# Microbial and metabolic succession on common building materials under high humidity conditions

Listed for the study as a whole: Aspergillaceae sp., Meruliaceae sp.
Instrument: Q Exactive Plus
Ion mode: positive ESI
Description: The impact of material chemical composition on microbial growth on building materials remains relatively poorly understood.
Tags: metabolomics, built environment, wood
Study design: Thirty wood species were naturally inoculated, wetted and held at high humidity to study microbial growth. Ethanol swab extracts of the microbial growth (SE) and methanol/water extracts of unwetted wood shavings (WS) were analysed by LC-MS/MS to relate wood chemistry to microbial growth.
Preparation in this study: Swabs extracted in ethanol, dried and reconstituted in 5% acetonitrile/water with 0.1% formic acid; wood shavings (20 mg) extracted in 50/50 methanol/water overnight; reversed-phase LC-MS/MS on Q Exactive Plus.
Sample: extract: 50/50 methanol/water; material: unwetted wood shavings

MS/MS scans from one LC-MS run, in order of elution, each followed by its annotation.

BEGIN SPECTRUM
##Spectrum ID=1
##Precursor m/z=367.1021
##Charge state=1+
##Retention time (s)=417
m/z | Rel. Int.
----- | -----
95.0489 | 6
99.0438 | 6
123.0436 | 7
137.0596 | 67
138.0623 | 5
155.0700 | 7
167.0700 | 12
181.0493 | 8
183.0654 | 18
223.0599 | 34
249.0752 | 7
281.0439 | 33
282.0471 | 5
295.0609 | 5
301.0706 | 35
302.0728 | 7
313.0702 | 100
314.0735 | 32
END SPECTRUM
Ion formula C17H19O9+; adduct and structure open. This ion alone may not settle the call.
Peak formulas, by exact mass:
- 95.0489: C6H7O+
- 99.0438: C5H7O2+
- 123.0436: C7H7O2+
- 137.0596: C8H9O2+
- 155.0700: C8H11O3+
- 167.0700: C9H11O3+
- 181.0493: C9H9O4+ loss of C8H10O5
- 183.0654: C9H11O4+ loss of C8H8O5
- 223.0599: C11H11O5+ loss of C6H8O4
- 249.0752: C13H13O5+ loss of C4H6O4
- 281.0439: C16H9O5+ loss of CH10O4
- 295.0609: C17H11O5+ loss of H8O4
- 301.0706: C16H13O6+ loss of CH6O3
- 313.0702: C17H13O6+ loss of 3 H2O

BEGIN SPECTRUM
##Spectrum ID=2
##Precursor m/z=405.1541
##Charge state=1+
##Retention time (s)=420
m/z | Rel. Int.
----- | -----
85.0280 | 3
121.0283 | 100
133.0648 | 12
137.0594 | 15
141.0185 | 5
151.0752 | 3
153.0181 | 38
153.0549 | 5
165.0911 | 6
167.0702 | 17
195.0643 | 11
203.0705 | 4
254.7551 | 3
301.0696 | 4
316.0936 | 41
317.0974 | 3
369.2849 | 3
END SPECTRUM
Formula only (level 4): C21H24O8, [M+H]+.
Peak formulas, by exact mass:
- 121.0283: C7H5O2+
- 133.0648: C9H9O+
- 137.0594: C8H9O2+
- 141.0185: C6H5O4+
- 153.0181: C7H5O4+
- 153.0549: C8H9O3+
- 165.0911: C10H13O2+
- 167.0702: C9H11O3+
- 195.0643: C10H11O4+
- 301.0696: C16H13O6+ loss of C5H12O2
- 316.0936: C17H16O6+•

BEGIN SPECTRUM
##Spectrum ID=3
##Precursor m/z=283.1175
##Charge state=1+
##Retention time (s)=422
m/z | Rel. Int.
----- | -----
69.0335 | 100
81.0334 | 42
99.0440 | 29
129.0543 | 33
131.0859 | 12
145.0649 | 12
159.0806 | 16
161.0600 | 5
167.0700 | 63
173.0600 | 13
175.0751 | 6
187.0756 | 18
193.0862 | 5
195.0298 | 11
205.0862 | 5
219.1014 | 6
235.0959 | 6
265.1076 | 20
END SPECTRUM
C14H19O6+; most likely C14H18O6 as [M+H]+. No structure assigned.
Ranked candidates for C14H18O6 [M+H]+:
- COc1cc(C2OCC3C(O)OCC23)cc(OC)c1O, p=0.43
- other, p=0.57
Peak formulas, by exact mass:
- 69.0335: C4H5O+
- 81.0334: C5H5O+
- 99.0440: C5H7O2+ loss of C9H12O4
- 129.0543: C6H9O3+ loss of C8H10O3
- 131.0859: C10H11+ loss of C4H8O6
- 145.0649: C10H9O+ loss of C4H10O5
- 159.0806: C11H11O+ loss of C3H8O5
- 161.0600: C10H9O2+ loss of C4H10O4
- 167.0700: C9H11O3+ loss of C5H8O3
- 173.0600: C11H9O2+ loss of C3H10O4
- 175.0751: C11H11O2+ loss of C3H8O4
- 187.0756: C12H11O2+ loss of C2H8O4
- 193.0862: C11H13O3+ loss of C3H6O3
- 205.0862: C12H13O3+ loss of C2H6O3
- 219.1014: C13H15O3+ loss of CH2O2 + H2O
- 235.0959: C13H15O4+ loss of CH4O2
- 265.1076: C14H17O5+ loss of H2O

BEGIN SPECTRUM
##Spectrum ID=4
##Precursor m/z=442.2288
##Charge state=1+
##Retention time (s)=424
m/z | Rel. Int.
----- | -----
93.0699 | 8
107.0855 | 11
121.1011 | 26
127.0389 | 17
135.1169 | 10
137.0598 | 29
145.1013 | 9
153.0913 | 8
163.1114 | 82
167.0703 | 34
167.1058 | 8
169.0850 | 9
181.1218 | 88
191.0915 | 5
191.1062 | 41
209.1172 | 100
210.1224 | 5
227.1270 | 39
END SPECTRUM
C18H36NO11+; most likely C18H32O11 as [M+NH4]+. No structure assigned.
Peak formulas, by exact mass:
- 93.0699: C7H9+
- 107.0855: C8H11+
- 121.1011: C9H13+
- 127.0389: C6H7O3+
- 135.1169: C10H15+
- 137.0598: C8H9O2+
- 145.1013: C11H13+
- 153.0913: C9H13O2+
- 163.1114: C11H15O+
- 167.0703: C9H11O3+
- 167.1058: C10H15O2+
- 169.0850: C9H13O3+
- 181.1218: C11H17O2+
- 191.0915: C8H15O5+
- 191.1062: C12H15O2+
- 209.1172: C12H17O3+
- 227.1270: C12H19O4+

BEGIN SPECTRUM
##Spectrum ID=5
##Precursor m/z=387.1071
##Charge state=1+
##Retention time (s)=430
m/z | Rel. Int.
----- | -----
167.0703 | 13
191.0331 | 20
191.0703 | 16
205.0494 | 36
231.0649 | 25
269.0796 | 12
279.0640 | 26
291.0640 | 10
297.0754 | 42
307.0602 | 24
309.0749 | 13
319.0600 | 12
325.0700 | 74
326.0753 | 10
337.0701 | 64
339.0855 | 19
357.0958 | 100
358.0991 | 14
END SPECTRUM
C20H19O8+; most likely C20H18O8 as [M+H]+. No structure assigned.
Peak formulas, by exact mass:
- 167.0703: C9H11O3+
- 191.0331: C10H7O4+ loss of C10H12O4
- 191.0703: C11H11O3+ loss of C9H8O5
- 205.0494: C11H9O4+ loss of C9H10O4
- 231.0649: C13H11O4+ loss of C7H8O4
- 269.0796: C16H13O4+ loss of C4H6O4
- 279.0640: C17H11O4+ loss of C3H8O4
- 291.0640: C18H11O4+ loss of C2H8O4
- 297.0754: C17H13O5+ loss of C3H6O3
- 307.0602: C18H11O5+ loss of C2H8O3
- 309.0749: C18H13O5+ loss of C2H6O3
- 319.0600: C19H11O5+ loss of CH8O3
- 325.0700: C18H13O6+ loss of C2H6O2
- 337.0701: C19H13O6+ loss of CH6O2
- 339.0855: C19H15O6+ loss of CH4O2
- 357.0958: C19H17O7+ loss of CH2O

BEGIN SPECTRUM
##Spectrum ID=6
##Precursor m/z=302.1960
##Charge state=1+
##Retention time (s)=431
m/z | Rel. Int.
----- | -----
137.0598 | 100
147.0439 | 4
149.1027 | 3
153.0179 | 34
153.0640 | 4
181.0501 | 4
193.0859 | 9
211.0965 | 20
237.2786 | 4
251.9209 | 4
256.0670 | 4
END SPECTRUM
Ion formula C15H28NO5+; adduct and structure open.
Peak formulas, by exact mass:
- 137.0598: C8H9O2+ loss of C7H19NO3
- 147.0439: C9H7O2+ loss of C6H21NO3
- 153.0179: C7H5O4+ loss of C8H23NO

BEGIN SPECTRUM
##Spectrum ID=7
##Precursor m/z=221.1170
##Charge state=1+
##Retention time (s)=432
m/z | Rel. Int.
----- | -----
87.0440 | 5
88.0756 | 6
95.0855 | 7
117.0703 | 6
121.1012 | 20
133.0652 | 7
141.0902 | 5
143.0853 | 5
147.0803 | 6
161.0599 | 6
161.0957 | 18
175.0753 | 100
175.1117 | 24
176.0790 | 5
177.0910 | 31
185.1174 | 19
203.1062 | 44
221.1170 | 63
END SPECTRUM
Ion formula C13H17O3+; adduct and structure open.
Peak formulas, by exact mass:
- 87.0440: C4H7O2+ loss of C9H10O
- 95.0855: C7H11+ loss of C6H6O3
- 117.0703: C9H9+ loss of C4H8O3
- 121.1012: C9H13+ loss of C4H4O3
- 133.0652: C9H9O+ loss of C4H8O2
- 141.0902: C8H13O2+ loss of C5H4O
- 143.0853: C11H11+ loss of C2H6O3
- 147.0803: C10H11O+ loss of C3H6O2
- 161.0599: C10H9O2+ loss of C3H8O
- 161.0957: C11H13O+ loss of C2H4O2
- 175.0753: C11H11O2+ loss of C2H6O
- 175.1117: C12H15O+ loss of CH2O2
- 177.0910: C11H13O2+ loss of C2H4O
- 203.1062: C13H15O2+ loss of H2O
- 221.1170: precursor

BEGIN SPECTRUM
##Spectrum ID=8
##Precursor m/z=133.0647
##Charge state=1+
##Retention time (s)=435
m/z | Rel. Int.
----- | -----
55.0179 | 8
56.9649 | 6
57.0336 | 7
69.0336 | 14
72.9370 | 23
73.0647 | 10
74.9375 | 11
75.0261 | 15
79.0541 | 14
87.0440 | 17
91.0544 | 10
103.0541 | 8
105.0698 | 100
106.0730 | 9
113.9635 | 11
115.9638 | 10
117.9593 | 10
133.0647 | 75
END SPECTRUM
Ion formula C9H9O+; adduct and structure open. May be an in-source fragment.
Peak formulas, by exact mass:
- 55.0179: C3H3O+ loss of C6H6
- 57.0336: C3H5O+ loss of C6H4
- 69.0336: C4H5O+ loss of C5H4
- 79.0541: C6H7+ loss of C3H2O
- 91.0544: C7H7+ loss of C2H2O
- 103.0541: C8H7+ loss of CH2O
- 105.0698: C8H9+ loss of CO
- 133.0647: precursor
